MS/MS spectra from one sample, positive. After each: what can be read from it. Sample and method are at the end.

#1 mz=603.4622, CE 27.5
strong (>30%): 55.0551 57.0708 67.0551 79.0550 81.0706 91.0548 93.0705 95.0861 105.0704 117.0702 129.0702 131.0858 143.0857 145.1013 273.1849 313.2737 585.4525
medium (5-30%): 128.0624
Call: Likely formula C37H66O8 ([M+H-2H2O]+, ion C37H63O6+). (p = 0.71).
Annotated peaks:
- 55.0551: C4H7+
- 57.0708: C4H9+
- 67.0551: C5H7+
- 79.0550: C6H7+
- 81.0706: C6H9+
- 91.0548: C7H7+
- 93.0705: C7H9+
- 95.0861: C7H11+
- 105.0704: C8H9+
- 117.0702: C9H9+
- 128.0624: C10H8+•
- 129.0702: C10H9+
- 131.0858: C10H11+
- 143.0857: C11H11+
- 145.1013: C11H13+
- 273.1849: C18H25O2+
- 313.2737: C19H37O3+
- 585.4525: C37H61O5+ (loss of H2O)

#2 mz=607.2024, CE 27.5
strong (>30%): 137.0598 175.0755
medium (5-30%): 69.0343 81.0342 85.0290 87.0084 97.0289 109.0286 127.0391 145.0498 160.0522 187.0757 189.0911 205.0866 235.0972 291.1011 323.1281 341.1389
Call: Likely formula C29H34O14 ([M+H]+, ion C29H35O14+). Class: Lignan glycosides. (p = 0.94).
Structure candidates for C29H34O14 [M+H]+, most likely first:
- COc1cc(C2OCC3C(c4ccc(OC5OC(COC(=O)CC(=O)O)C(O)C(O)C5O)c(OC)c4)OCC23)ccc1O (in silico): 15%
- other: 85%
Annotated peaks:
- 69.0343: C4H5O+
- 81.0342: C5H5O+
- 85.0290: C4H5O2+
- 87.0084: C3H3O3+
- 97.0289: C5H5O2+
- 109.0286: C6H5O2+
- 127.0391: C6H7O3+
- 137.0598: C8H9O2+
- 145.0498: C6H9O4+
- 175.0755: C11H11O2+
- 187.0757: C12H11O2+
- 189.0911: C12H13O2+
- 205.0866: C12H13O3+
- 235.0972: C13H15O4+
- 323.1281: C20H19O4+
- 341.1389: C20H21O5+

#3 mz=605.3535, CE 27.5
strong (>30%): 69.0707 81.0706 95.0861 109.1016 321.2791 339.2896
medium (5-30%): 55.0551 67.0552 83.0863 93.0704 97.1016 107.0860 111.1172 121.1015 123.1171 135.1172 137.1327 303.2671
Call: The ion is C30H53O12+. (p = 0.96).
Annotated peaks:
- 55.0551: C4H7+
- 67.0552: C5H7+
- 69.0707: C5H9+
- 81.0706: C6H9+
- 83.0863: C6H11+
- 93.0704: C7H9+
- 95.0861: C7H11+
- 97.1016: C7H13+
- 107.0860: C8H11+
- 109.1016: C8H13+
- 111.1172: C8H15+
- 121.1015: C9H13+
- 123.1171: C9H15+
- 135.1172: C10H15+
- 137.1327: C10H17+
- 321.2791: C21H37O2+
- 339.2896: C21H39O3+

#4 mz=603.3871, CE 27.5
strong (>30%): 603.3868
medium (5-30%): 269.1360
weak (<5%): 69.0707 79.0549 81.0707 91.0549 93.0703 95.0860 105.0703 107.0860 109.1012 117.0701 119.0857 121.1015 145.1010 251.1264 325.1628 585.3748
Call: Likely formula C33H56O8 ([M+Na]+, ion C33H56NaO8+). (p = 0.97).
Annotated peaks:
- 69.0707: C5H9+
- 79.0549: C6H7+
- 81.0707: C6H9+
- 91.0549: C7H7+
- 93.0703: C7H9+
- 95.0860: C7H11+
- 105.0703: C8H9+
- 107.0860: C8H11+
- 109.1012: C8H13+
- 117.0701: C9H9+
- 119.0857: C9H11+
- 121.1015: C9H13+
- 145.1010: C11H13+
- 251.1264: C12H20NaO4+
- 269.1360: C12H22NaO5+
- 325.1628: C15H26NaO6+
- 603.3868: C33H56NaO8+ precursor

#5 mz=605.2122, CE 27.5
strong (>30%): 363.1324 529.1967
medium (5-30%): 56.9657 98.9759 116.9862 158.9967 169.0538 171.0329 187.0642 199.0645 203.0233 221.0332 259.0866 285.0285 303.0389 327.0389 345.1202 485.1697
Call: Unassigned.

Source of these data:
Source given for the study: Forsythia viridissima
Mass spectrometer: Q Exactive
Title: Reference metabolome of Forsythia viridissima, several tissues, redundant spectra removed
